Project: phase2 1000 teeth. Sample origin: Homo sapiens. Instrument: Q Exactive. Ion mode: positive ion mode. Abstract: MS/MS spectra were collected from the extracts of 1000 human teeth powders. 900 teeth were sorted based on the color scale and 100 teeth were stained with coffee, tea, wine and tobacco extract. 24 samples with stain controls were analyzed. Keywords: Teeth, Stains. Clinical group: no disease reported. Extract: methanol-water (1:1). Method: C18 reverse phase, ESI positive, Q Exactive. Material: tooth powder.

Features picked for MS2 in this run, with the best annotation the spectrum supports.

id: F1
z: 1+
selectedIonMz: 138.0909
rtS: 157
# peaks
82.0651   0.026 [C5H8N+ (C3H4O lost)]
91.0539   0.010 [C7H7+ (CH5NO lost)]
93.0697   0.031 [C7H9+ (CH3NO lost)]
95.0729   0.010
95.0853   0.025 [C7H11+ (HNCO lost)]
96.0441   0.126 [C5H6NO+ (C3H6 lost)]
96.0805   0.034 [C6H10N+ (C2H2O lost)]
109.0519   0.019 [C6H7NO+•]
110.0598   0.026 [C6H8NO+ (C2H4 lost)]
110.0962   0.102 [C7H12N+ (CO lost)]
120.0805   0.017 [C8H10N+ (H2O lost)]
121.0644   0.011 [C8H9O+ (NH3 lost)]
123.0675   0.095 [C7H9NO+•]
138.0910   1.000 [C8H12NO+ (precursor)]
Ion formula C8H12NO+; adduct and structure open.

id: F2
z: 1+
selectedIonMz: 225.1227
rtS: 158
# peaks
84.0443   0.028
86.0963   0.095 [C5H12N+ (C6H5NO3 lost)]
97.0645   0.023
112.0390   0.073 [C5H6NO2+ (C6H11NO lost)]
112.0753   1.000 [C6H10NO+ (C5H7NO2 lost)]
122.0961   0.026
128.1066   0.022
130.0495   0.023
140.0340   0.029
140.0701   0.403 [C7H10NO2+ (C4H7NO lost)]
179.1173   0.038
180.1377   0.020
183.1490   0.021
207.1491   0.030
Ion C11H17N2O3+, likely [M+H]+ of C11H16N2O3; structure open.

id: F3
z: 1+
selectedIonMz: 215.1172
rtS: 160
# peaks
86.0962   0.034
88.1119   0.008
91.0539   0.403 [C7H7+ (C6H8N2O lost)]
105.0695   0.008
124.0627   0.031
131.0849   0.008
146.0959   0.008
170.0958   0.010
170.1535   0.007
174.0907   0.008
187.1223   0.025 [C12H15N2+ (CO lost)]
188.1425   0.009
198.1274   0.018
215.1174   1.000 [C13H15N2O+ (precursor)]
Ion C13H15N2O+, likely [M+H]+ of C13H14N2O; structure open.

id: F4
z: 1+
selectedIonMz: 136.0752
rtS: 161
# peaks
80.0494   0.079 [C5H6N+ (C3H4O lost)]
81.0698   0.067 [C6H9+ (C2HNO lost)]
82.0650   0.155 [C5H8N+ (C3H2O lost)]
91.0540   0.452 [C7H7+ (CH3NO lost)]
93.0571   0.071
93.0695   0.024 [C7H9+ (HNCO lost)]
94.0648   0.183 [C6H8N+ (C2H2O lost)]
106.0646   0.030 [C7H8N+ (CH2O lost)]
107.0725   0.125 [C7H9N+•]
108.0804   0.587 [C7H10N+ (CO lost)]
118.0647   0.085 [C8H8N+ (H2O lost)]
119.0488   0.051 [C8H7O+ (NH3 lost)]
121.0882   0.033
136.0753   1.000 [C8H10NO+ (precursor)]
Ion formula C8H10NO+; adduct and structure open.

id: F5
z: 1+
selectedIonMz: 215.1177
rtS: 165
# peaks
81.0698   0.038 [C6H9+ (C7H6N2O lost)]
91.0540   0.041 [C7H7+ (C6H8N2O lost)]
98.0962   0.038
105.0696   0.085 [C8H9+ (C5H6N2O lost)]
130.1223   0.084
137.0706   0.034 [C7H9N2O+ (C6H6 lost)]
156.0805   0.040 [C11H10N+ (C2H5NO lost)]
159.0912   0.029 [C10H11N2+ (C3H4O lost)]
170.0959   0.057 [C12H12N+ (CH3NO lost)]
172.1116   0.202 [C12H14N+ (HNCO lost)]
187.1220   0.029 [C12H15N2+ (CO lost)]
198.0906   0.056 [C13H12NO+ (NH3 lost)]
198.1272   0.027
215.1175   1.000 [C13H15N2O+ (precursor)]
Ion formula C13H15N2O+; adduct and structure open.

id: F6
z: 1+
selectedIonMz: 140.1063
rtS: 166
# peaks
81.0698   0.020
84.0443   0.098 [C4H6NO+ (C4H8 lost)]
84.0807   0.043 [C5H10N+ (C3H4O lost)]
86.0600   0.019
86.0963   0.736 [C5H12N+ (C3H2O lost)]
95.0853   0.055 [C7H11+ (CH3NO lost)]
97.1009   0.023
98.0598   0.127 [C5H8NO+ (C3H6 lost)]
98.0962   0.035 [C6H12N+ (C2H2O lost)]
112.0754   0.027
112.1117   0.020
122.0961   0.026
123.0802   0.021
140.1066   1.000 [C8H14NO+ (precursor)]
Ion formula C8H14NO+; adduct and structure open.

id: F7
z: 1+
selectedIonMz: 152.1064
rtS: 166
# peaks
82.0651   0.038 [C5H8N+ (C4H6O lost)]
83.0490   0.045 [C5H7O+ (C4H7N lost)]
92.0492   0.032 [C6H6N+ (C3H8O lost)]
93.0697   0.031 [C7H9+ (C2H5NO lost)]
96.0441   0.053 [C5H6NO+ (C4H8 lost)]
96.0806   0.028 [C6H10N+ (C3H4O lost)]
107.0852   0.036 [C8H11+ (CH3NO lost)]
109.1008   0.026 [C8H13+ (HNCO lost)]
110.0598   0.069 [C6H8NO+ (C3H6 lost)]
110.0962   0.104 [C7H12N+ (C2H2O lost)]
124.0754   0.036 [C7H10NO+ (C2H4 lost)]
124.1118   0.112 [C8H14N+ (CO lost)]
134.0958   0.038 [C9H12N+ (H2O lost)]
152.1066   1.000 [C9H14NO+ (precursor)]
Ion formula C9H14NO+; adduct and structure open.

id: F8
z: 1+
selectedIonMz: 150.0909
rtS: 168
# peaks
79.0542   0.034 [C6H7+ (C3H5NO lost)]
91.0541   0.037 [C7H7+ (C2H5NO lost)]
94.0649   0.066 [C6H8N+ (C3H4O lost)]
96.0805   0.030 [C6H10N+ (C3H2O lost)]
105.0697   0.224 [C8H9+ (CH3NO lost)]
107.0731   0.028
107.0852   0.058 [C8H11+ (HNCO lost)]
108.0805   0.061 [C7H10N+ (C2H2O lost)]
122.0961   0.227 [C8H12N+ (CO lost)]
132.0804   0.054 [C9H10N+ (H2O lost)]
133.0644   0.098 [C9H9O+ (NH3 lost)]
135.0675   0.031
140.0702   0.035
150.0910   1.000 [C9H12NO+ (precursor)]
Ion formula C9H12NO+; adduct and structure open.

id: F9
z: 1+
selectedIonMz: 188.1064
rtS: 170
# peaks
84.0443   0.038
86.0598   0.029
91.0540   0.113 [C7H7+ (C5H7NO lost)]
96.0442   0.023
105.0696   1.000 [C8H9+ (C4H5NO lost)]
129.0694   0.040 [C10H9+ (C2H5NO lost)]
143.0599   0.039
143.0852   0.038
146.0595   0.025
146.0708   0.064
146.0959   0.027
160.1117   0.341 [C11H14N+ (CO lost)]
161.1069   0.034
188.1062   0.888 [C12H14NO+ (precursor)]
Ion formula C12H14NO+; adduct and structure open.

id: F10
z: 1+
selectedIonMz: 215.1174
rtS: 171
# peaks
83.0602   0.051 [C4H7N2+ (C9H8O lost)]
91.0540   0.029 [C7H7+ (C6H8N2O lost)]
105.0695   0.041 [C8H9+ (C5H6N2O lost)]
109.0757   0.081 [C6H9N2+ (C7H6O lost)]
124.0628   0.027
137.0705   0.404 [C7H9N2O+ (C6H6 lost)]
156.0803   0.017 [C11H10N+ (C2H5NO lost)]
170.0960   0.026 [C12H12N+ (CH3NO lost)]
172.1116   0.017 [C12H14N+ (HNCO lost)]
173.1073   0.018 [C11H13N2+ (C2H2O lost)]
187.1220   0.019 [C12H15N2+ (CO lost)]
197.1069   0.026 [C13H13N2+ (H2O lost)]
198.0902   0.024 [C13H12NO+ (NH3 lost)]
215.1174   1.000 [C13H15N2O+ (precursor)]
Ion C13H15N2O+, likely [M+H]+ of C13H14N2O; structure open.
Structure candidates for C13H14N2O [M+H]+, most likely first: 0.36 Butrepyrazinone, Cc1nc(Cc2ccccc2)c(=O)[nH]c1C | 0.04 6-benzyl-3,5-dimethyl-1H-pyrazin-2-one, Cc1nc(C)c(=O)[nH]c1Cc1ccccc1 | 0.60 not listed

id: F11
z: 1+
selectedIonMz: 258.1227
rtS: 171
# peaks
91.0539   0.018
108.0805   0.016
118.0646   0.022
120.0805   0.015
134.0957   0.011
161.0705   0.024
187.0860   1.000 [C11H11N2O+ (C3H5NO lost)]
213.1016   0.172 [C13H13N2O+ (CH3NO lost)]
216.1147   0.011
231.1479   0.012
240.1026   0.013
241.0975   0.024
258.1235   0.916 [C14H16N3O2+ (precursor)]
Ion C14H16N3O2+, likely [M+H]+ of C14H15N3O2; structure open.

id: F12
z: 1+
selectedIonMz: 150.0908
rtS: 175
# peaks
79.0543   0.027 [C6H7+ (C3H5NO lost)]
81.0698   0.035 [C6H9+ (C3H3NO lost)]
91.0540   0.045 [C7H7+ (C2H5NO lost)]
94.0648   0.055 [C6H8N+ (C3H4O lost)]
105.0696   0.176 [C8H9+ (CH3NO lost)]
107.0728   0.033
107.0850   0.031 [C8H11+ (HNCO lost)]
108.0805   0.196 [C7H10N+ (C2H2O lost)]
122.0597   0.056 [C7H8NO+ (C2H4 lost)]
122.0960   0.182 [C8H12N+ (CO lost)]
132.0804   0.061 [C9H10N+ (H2O lost)]
133.0644   0.077 [C9H9O+ (NH3 lost)]
140.0702   0.034
150.0910   1.000 [C9H12NO+ (precursor)]
Ion formula C9H12NO+; adduct and structure open.

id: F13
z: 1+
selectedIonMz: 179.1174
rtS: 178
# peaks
86.0963   0.094 [C5H12N+ (C5H3NO lost)]
94.0285   0.116 [C5H4NO+ (C5H11N lost)]
98.0598   0.067 [C5H8NO+ (C5H7N lost)]
108.0442   0.031 [C6H6NO+ (C4H9N lost)]
109.0757   0.030 [C6H9N2+ (C4H6O lost)]
110.0962   0.088 [C7H12N+ (C3H3NO lost)]
134.0959   0.036 [C9H12N+ (CH3NO lost)]
137.0703   0.046 [C7H9N2O+ (C3H6 lost)]
138.0909   0.036 [C8H12NO+ (C2H3N lost)]
151.1225   0.104 [C9H15N2+ (CO lost)]
161.1070   0.042 [C10H13N2+ (H2O lost)]
162.0901   0.030 [C10H12NO+ (NH3 lost)]
164.0941   0.038 [C9H12N2O+•]
179.1169   1.000 [C10H15N2O+ (precursor)]
Ion formula C10H15N2O+; adduct and structure open.

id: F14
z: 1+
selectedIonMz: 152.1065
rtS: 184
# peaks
82.0650   0.027 [C5H8N+ (C4H6O lost)]
96.0441   0.489 [C5H6NO+ (C4H8 lost)]
96.0803   0.011
107.0852   0.017
109.0519   0.055 [C6H7NO+•]
110.0597   0.115 [C6H8NO+ (C3H6 lost)]
110.0961   0.046 [C7H12N+ (C2H2O lost)]
124.0754   0.026 [C7H10NO+ (C2H4 lost)]
124.1117   0.056 [C8H14N+ (CO lost)]
134.0597   0.011
134.0958   0.018
137.0709   0.011
137.0830   0.078 [C8H11NO+•]
152.1065   1.000 [C9H14NO+ (precursor)]
Ion formula C9H14NO+; adduct and structure open.

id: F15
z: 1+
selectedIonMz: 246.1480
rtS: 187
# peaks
86.0963   0.094 [C5H12N+ (C10H8O2 lost)]
96.0441   0.061 [C5H6NO+ (C10H14O lost)]
147.0548   0.111
159.0800   0.130 [C11H11O+ (C4H9NO lost)]
161.0954   0.093 [C11H13O+ (C4H7NO lost)]
163.1110   0.052 [C11H15O+ (C4H5NO lost)]
179.1170   0.053
184.1327   0.062
187.0745   0.079 [C12H11O2+ (C3H9N lost)]
200.1060   0.101 [C13H14NO+ (C2H6O lost)]
204.1005   0.079 [C12H14NO2+ (C3H6 lost)]
219.1487   0.070
228.1370   0.084 [C15H18NO+ (H2O lost)]
246.1491   1.000 [C15H20NO2+ (precursor)]
Ion formula C15H20NO2+; adduct and structure open.

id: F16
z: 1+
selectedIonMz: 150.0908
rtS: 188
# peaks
81.0698   0.021 [C6H9+ (C3H3NO lost)]
91.0541   0.027 [C7H7+ (C2H5NO lost)]
94.0649   0.068 [C6H8N+ (C3H4O lost)]
96.0806   0.066 [C6H10N+ (C3H2O lost)]
105.0696   0.086 [C8H9+ (CH3NO lost)]
107.0727   0.038
108.0805   0.097 [C7H10N+ (C2H2O lost)]
120.0803   0.021 [C8H10N+ (CH2O lost)]
121.0883   0.123 [C8H11N+•]
122.0599   0.029 [C7H8NO+ (C2H4 lost)]
122.0961   0.483 [C8H12N+ (CO lost)]
132.0803   0.051 [C9H10N+ (H2O lost)]
140.0703   0.025
150.0910   1.000 [C9H12NO+ (precursor)]
Ion formula C9H12NO+; adduct and structure open.

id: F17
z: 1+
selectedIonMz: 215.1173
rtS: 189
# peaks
83.0603   0.064 [C4H7N2+ (C9H8O lost)]
91.0539   0.046 [C7H7+ (C6H8N2O lost)]
105.0696   0.471 [C8H9+ (C5H6N2O lost)]
109.0756   0.015
130.0648   0.017
133.0643   0.021 [C9H9O+ (C4H6N2 lost)]
137.0705   0.026 [C7H9N2O+ (C6H6 lost)]
160.0753   0.018
170.0959   0.026 [C12H12N+ (CH3NO lost)]
173.1068   0.018
187.1225   0.027 [C12H15N2+ (CO lost)]
198.0902   0.018
200.0936   0.016
215.1174   1.000 [C13H15N2O+ (precursor)]
Ion C13H15N2O+, likely [M+H]+ of C13H14N2O; structure open.

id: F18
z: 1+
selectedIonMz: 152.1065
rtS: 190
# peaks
81.0334   0.104 [C5H5O+ (C4H9N lost)]
82.0650   0.020
88.0044   0.015
88.0232   0.017
96.0441   1.000 [C5H6NO+ (C4H8 lost)]
96.0806   0.016
110.0598   0.231 [C6H8NO+ (C3H6 lost)]
110.0962   0.059 [C7H12N+ (C2H2O lost)]
123.0676   0.021
124.0754   0.045 [C7H10NO+ (C2H4 lost)]
124.1117   0.064 [C8H14N+ (CO lost)]
134.0599   0.025
137.0831   0.030
152.1066   0.704 [C9H14NO+ (precursor)]
Ion formula C9H14NO+; adduct and structure open.

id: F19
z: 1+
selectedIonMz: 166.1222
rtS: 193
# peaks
81.0699   0.036 [C6H9+ (C4H7NO lost)]
82.0651   0.063 [C5H8N+ (C5H8O lost)]
96.0441   0.092 [C5H6NO+ (C5H10 lost)]
96.0806   0.035 [C6H10N+ (C4H6O lost)]
97.0645   0.048 [C6H9O+ (C4H7N lost)]
108.0805   0.094 [C7H10N+ (C3H6O lost)]
110.0598   0.160 [C6H8NO+ (C4H8 lost)]
110.0961   0.040 [C7H12N+ (C3H4O lost)]
120.0805   0.054 [C8H10N+ (C2H6O lost)]
124.0754   0.104 [C7H10NO+ (C3H6 lost)]
124.1118   0.150 [C8H14N+ (C2H2O lost)]
138.0911   0.036 [C8H12NO+ (C2H4 lost)]
138.1274   0.198 [C9H16N+ (CO lost)]
166.1223   1.000 [C10H16NO+ (precursor)]
Ion formula C10H16NO+; adduct and structure open.

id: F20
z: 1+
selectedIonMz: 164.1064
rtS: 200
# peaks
91.0541   0.033 [C7H7+ (C3H7NO lost)]
94.0649   0.030 [C6H8N+ (C4H6O lost)]
105.0696   0.052 [C8H9+ (C2H5NO lost)]
108.0805   0.050 [C7H10N+ (C3H4O lost)]
119.0852   0.048 [C9H11+ (CH3NO lost)]
121.0883   0.028
122.0598   0.087 [C7H8NO+ (C3H6 lost)]
122.0961   0.415 [C8H12N+ (C2H2O lost)]
136.0752   0.054 [C8H10NO+ (C2H4 lost)]
136.1116   0.103 [C9H14N+ (CO lost)]
140.0702   0.073
146.0960   0.050 [C10H12N+ (H2O lost)]
147.0802   0.032 [C10H11O+ (NH3 lost)]
164.1064   1.000 [C10H14NO+ (precursor)]
Ion C10H14NO+, likely [M+H]+ of C10H13NO; structure open.

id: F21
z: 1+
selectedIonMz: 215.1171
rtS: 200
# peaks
91.0540   0.040 [C7H7+ (C6H8N2O lost)]
94.0285   0.273 [C5H4NO+ (C8H11N lost)]
105.0696   0.398 [C8H9+ (C5H6N2O lost)]
120.0805   0.024 [C8H10N+ (C5H5NO lost)]
122.0960   0.316 [C8H12N+ (C5H3NO lost)]
137.0701   0.025 [C7H9N2O+ (C6H6 lost)]
148.0752   0.022 [C9H10NO+ (C4H5N lost)]
170.0956   0.042 [C12H12N+ (CH3NO lost)]
173.0702   0.027 [C10H9N2O+ (C3H6 lost)]
184.0751   0.024 [C12H10NO+ (CH5N lost)]
186.0776   0.036
187.1228   0.069 [C12H15N2+ (CO lost)]
197.1071   0.029 [C13H13N2+ (H2O lost)]
215.1172   1.000 [C13H15N2O+ (precursor)]
Ion C13H15N2O+, likely [M+H]+ of C13H14N2O; structure open.

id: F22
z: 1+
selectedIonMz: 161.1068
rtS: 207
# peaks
106.0648   0.064 [C7H8N+ (C3H5N lost)]
107.0726   0.968 [C7H9N+•]
108.0804   0.024
120.0804   1.000 [C8H10N+ (C2H3N lost)]
146.0833   0.017
161.1068   0.902 [C10H13N2+ (precursor)]
Ion formula C10H13N2+; adduct and structure open.

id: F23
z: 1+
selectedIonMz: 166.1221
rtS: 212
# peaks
81.0334   0.074 [C5H5O+ (C5H11N lost)]
81.0698   0.021 [C6H9+ (C4H7NO lost)]
82.0650   0.019
96.0441   0.027 [C5H6NO+ (C5H10 lost)]
110.0597   0.486 [C6H8NO+ (C4H8 lost)]
120.0804   0.033 [C8H10N+ (C2H6O lost)]
123.0674   0.050 [C7H9NO+•]
124.0753   0.121 [C7H10NO+ (C3H6 lost)]
124.1117   0.027 [C8H14N+ (C2H2O lost)]
137.0830   0.028
138.0910   0.017
138.1272   0.052 [C9H16N+ (CO lost)]
142.9665   0.044
166.1222   1.000 [C10H16NO+ (precursor)]
Ion formula C10H16NO+; adduct and structure open.

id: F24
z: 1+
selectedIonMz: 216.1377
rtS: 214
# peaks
91.0540   0.100 [C7H7+ (C7H11NO lost)]
105.0696   0.167 [C8H9+ (C6H9NO lost)]
112.0754   0.031 [C6H10NO+ (C8H8 lost)]
122.0596   0.066 [C7H8NO+ (C7H10 lost)]
124.0753   0.045 [C7H10NO+ (C7H8 lost)]
125.0832   0.060
131.0488   0.039 [C9H7O+ (C5H11N lost)]
138.0910   0.030 [C8H12NO+ (C6H6 lost)]
143.0852   0.025 [C11H11+ (C3H7NO lost)]
157.1008   0.052 [C12H13+ (C2H5NO lost)]
160.1115   0.049 [C11H14N+ (C3H4O lost)]
174.0900   0.030 [C11H12NO+ (C3H6 lost)]
188.1426   0.062 [C13H18N+ (CO lost)]
216.1371   1.000 [C14H18NO+ (precursor)]
Ion C14H18NO+, likely [M+H]+ of C14H17NO; structure open.

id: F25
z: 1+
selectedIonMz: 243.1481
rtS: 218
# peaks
83.0854   0.018 [C6H11+ (C9H8N2O lost)]
91.0539   0.025 [C7H7+ (C8H12N2O lost)]
95.0600   0.019 [C5H7N2+ (C10H12O lost)]
123.0549   0.115 [C6H7N2O+ (C9H12 lost)]
152.0941   0.017
165.1018   0.240 [C9H13N2O+ (C6H6 lost)]
170.0592   0.021 [C11H8NO+ (C4H11N lost)]
198.1271   0.029 [C14H16N+ (CH3NO lost)]
199.1223   0.015 [C13H15N2+ (C2H4O lost)]
200.0928   0.020
201.1015   0.112 [C12H13N2O+ (C3H6 lost)]
215.1535   0.016 [C14H19N2+ (CO lost)]
226.1210   0.017 [C15H16NO+ (NH3 lost)]
243.1484   1.000 [C15H19N2O+ (precursor)]
Ion C15H19N2O+, likely [M+H]+ of C15H18N2O; structure open.

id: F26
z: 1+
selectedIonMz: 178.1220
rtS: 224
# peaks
88.0214   0.038
91.0539   0.041 [C7H7+ (C4H9NO lost)]
94.0650   0.024 [C6H8N+ (C5H8O lost)]
108.0804   0.032 [C7H10N+ (C4H6O lost)]
119.0488   0.091 [C8H7O+ (C3H9N lost)]
122.0597   0.063 [C7H8NO+ (C4H8 lost)]
122.0960   0.066 [C8H12N+ (C3H4O lost)]
133.1010   0.029 [C10H13+ (CH3NO lost)]
136.0755   0.108 [C8H10NO+ (C3H6 lost)]
136.1116   0.216 [C9H14N+ (C2H2O lost)]
140.0701   0.023
150.1273   0.078 [C10H16N+ (CO lost)]
160.1115   0.033 [C11H14N+ (H2O lost)]
178.1219   1.000 [C11H16NO+ (precursor)]
Ion formula C11H16NO+; adduct and structure open.

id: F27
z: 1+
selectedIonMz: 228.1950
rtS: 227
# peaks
81.0698   0.410 [C6H9+ (C7H17NO2 lost)]
83.0854   0.402 [C6H11+ (C7H15NO2 lost)]
93.0697   0.137 [C7H9+ (C6H17NO2 lost)]
95.0853   1.000 [C7H11+ (C6H15NO2 lost)]
97.1009   0.300 [C7H13+ (C6H13NO2 lost)]
109.1009   0.668 [C8H13+ (C5H13NO2 lost)]
111.0801   0.133 [C7H11O+ (C6H15NO lost)]
119.0852   0.204 [C9H11+ (C4H15NO2 lost)]
133.1008   0.254 [C10H13+ (C3H13NO2 lost)]
147.1164   0.137 [C11H15+ (C2H11NO2 lost)]
151.1477   0.137 [C11H19+ (C2H7NO2 lost)]
175.1477   0.801 [C13H19+ (2 H2O + NH3 lost)]
193.1581   0.340 [C13H21O+ (H2O + NH3 lost)]
228.1950   0.146 [C13H26NO2+ (precursor)]
Ion formula C13H26NO2+; adduct and structure open. Class: Fatty Acyls.

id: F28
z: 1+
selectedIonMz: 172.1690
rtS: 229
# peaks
116.1066   0.182 [C6H14NO+ (C4H8 lost)]
130.1586   0.186 [C8H20N+ (C2H2O lost)]
148.9767   0.015
157.0884   0.005
172.1691   1.000 [C10H22NO+ (precursor)]
Ion C10H22NO+, likely [M+H]+ of C10H21NO; structure open. Class: Carboxylic acids and derivatives.
Structure candidates for C10H21NO [M+H]+, most likely first: 0.17 N,N-Dibutylacetamide, CCCCN(CCCC)C(C)=O | 0.83 not listed

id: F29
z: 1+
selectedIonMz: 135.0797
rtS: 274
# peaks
79.0541   0.046 [C6H7+ (C3H4O lost)]
91.0541   0.115 [C7H7+ (C2H4O lost)]
95.0490   0.042 [C6H7O+ (C3H4 lost)]
105.0696   0.127 [C8H9+ (CH2O lost)]
107.0489   0.447 [C7H7O+ (C2H4 lost)]
107.0852   1.000 [C8H11+ (CO lost)]
109.0646   0.034
135.0800   0.538 [C9H11O+ (precursor)]
Ion formula C9H11O+; adduct and structure open. Class: Benzene and substituted derivatives.

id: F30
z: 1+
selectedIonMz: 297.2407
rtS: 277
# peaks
81.0698   0.521 [C6H9+]
83.0854   0.210 [C6H11+]
85.1010   0.348 [C6H13+]
95.0853   0.544 [C7H11+]
97.1009   0.249 [C7H13+]
107.0852   0.260 [C8H11+ (C10H22O3 lost)]
109.1008   0.387 [C8H13+ (C10H20O3 lost)]
113.0957   0.450 [C7H13O+ (C11H20O2 lost)]
133.1008   0.290 [C10H13+ (C8H20O3 lost)]
135.1163   0.387 [C10H15+ (C8H18O3 lost)]
148.0752   0.238
149.1322   0.281 [C11H17+ (C7H16O3 lost)]
261.2203   0.432 [C18H29O+ (2 H2O lost)]
279.2307   1.000 [C18H31O2+ (H2O lost)]
Ion formula C18H33O3+; adduct and structure open. Class: Fatty Acyls.
